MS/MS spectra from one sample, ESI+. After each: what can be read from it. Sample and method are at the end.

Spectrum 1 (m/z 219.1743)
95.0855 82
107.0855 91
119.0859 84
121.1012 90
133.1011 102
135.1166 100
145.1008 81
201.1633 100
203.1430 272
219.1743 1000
Ion formula C15H23O+; adduct and structure open. Elutes at 8.6 min.
Peak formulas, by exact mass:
95.0855 = C7H11+
107.0855 = C8H11+
119.0859 = C9H11+
121.1012 = C9H13+
133.1011 = C10H13+
135.1166 = C10H15+
145.1008 = C11H13+
201.1633 = C15H21+
203.1430 = C14H19O+
219.1743 = C15H23O+ precursor

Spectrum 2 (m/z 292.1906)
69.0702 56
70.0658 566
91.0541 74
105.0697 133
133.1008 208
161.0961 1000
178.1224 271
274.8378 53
Ion C17H26NO3+, likely [M+H]+ of C17H25NO3; structure open. Elutes at 8.6 min.
Peak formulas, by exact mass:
69.0702 = C5H9+
70.0658 = C4H8N+
91.0541 = C7H7+
105.0697 = C8H9+
133.1008 = C10H13+
161.0961 = C11H13O+
178.1224 = C11H16NO+

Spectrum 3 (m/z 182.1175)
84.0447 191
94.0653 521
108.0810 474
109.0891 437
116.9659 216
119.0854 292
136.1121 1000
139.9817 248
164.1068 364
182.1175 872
Ion formula C10H16NO2+; adduct and structure open. Elutes at 9.1 min.
Peak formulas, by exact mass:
84.0447 = C4H6NO+
94.0653 = C6H8N+
108.0810 = C7H10N+
119.0854 = C9H11+
136.1121 = C9H14N+
164.1068 = C10H14NO+
182.1175 = C10H16NO2+ precursor

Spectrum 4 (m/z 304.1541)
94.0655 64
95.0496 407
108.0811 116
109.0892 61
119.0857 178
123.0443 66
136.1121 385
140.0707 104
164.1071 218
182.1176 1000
Ion formula C17H22NO4+; adduct and structure open. Elutes at 9.2 min.
Peak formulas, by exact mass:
94.0655 = C6H8N+
95.0496 = C6H7O+
108.0811 = C7H10N+
119.0857 = C9H11+
123.0443 = C7H7O2+
136.1121 = C9H14N+
140.0707 = C7H10NO2+
164.1071 = C10H14NO+
182.1176 = C10H16NO2+

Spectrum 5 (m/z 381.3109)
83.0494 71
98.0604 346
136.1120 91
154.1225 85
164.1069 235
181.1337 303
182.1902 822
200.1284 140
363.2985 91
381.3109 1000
Ion C22H41N2O3+, likely [M+H]+ of C22H40N2O3; structure open. Elutes at 9.2 min.
Ranked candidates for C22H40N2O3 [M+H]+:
CC1(C)CC2(CC(C)(C)N1O)OC1(CCCCCCCCCCC1)NC2=O, p=0.29
CC1(C)CC2(CC(C)(CO)N1)OC1(CCCCCCCCCCC1)NC2=O (in silico), p=0.04
none of these, p=0.67
Peak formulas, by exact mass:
83.0494 = C5H7O+
98.0604 = C5H8NO+
136.1120 = C9H14N+
154.1225 = C9H16NO+
164.1069 = C10H14NO+
181.1337 = C10H17N2O+
182.1902 = C12H24N+
200.1284 = C10H18NO3+
381.3109 = C22H41N2O3+ precursor

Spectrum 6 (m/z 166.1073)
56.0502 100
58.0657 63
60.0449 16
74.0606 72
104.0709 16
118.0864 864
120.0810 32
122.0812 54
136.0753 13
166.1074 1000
Ion formula C6H16NO4+; adduct and structure open. Elutes at 9.3 min.
Peak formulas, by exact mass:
56.0502 = C3H6N+
58.0657 = C3H8N+
74.0606 = C3H8NO+
118.0864 = C5H12NO2+
122.0812 = C4H12NO3+
166.1074 = C6H16NO4+ precursor

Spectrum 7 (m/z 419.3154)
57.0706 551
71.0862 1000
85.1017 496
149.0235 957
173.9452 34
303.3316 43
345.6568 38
Not annotated. Elutes at 9.6 min.

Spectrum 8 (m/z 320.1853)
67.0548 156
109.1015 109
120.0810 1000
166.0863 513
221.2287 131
Ion C18H26NO4+, likely [M+H]+ of C18H25NO4; structure open. Elutes at 10.1 min.
Ranked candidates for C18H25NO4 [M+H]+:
CC(=O)CCCCCCC(=O)NC(Cc1ccccc1)C(=O)O (in silico), p=0.11
none of these, p=0.89
Peak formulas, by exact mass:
67.0548 = C5H7+
109.1015 = C8H13+
120.0810 = C8H10N+
166.0863 = C9H12NO2+

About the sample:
Organism: Bacillus subtilis
Mass spectrometer: Q Exactive HF
Study design: Native metabolomics of exometabolomes from Bacillus subtilis, Botrytis cinerea and their co-culture, probed with Bacillus extracellular matrix proteins. The design compares the co-culture with each monoculture to study antagonism.
Treatment: monoculture
Method: native metabolomics, Q Exactive HF
Dataset: 20220712- Native metabolomics
Keywords: Interaction, soil, antagonism
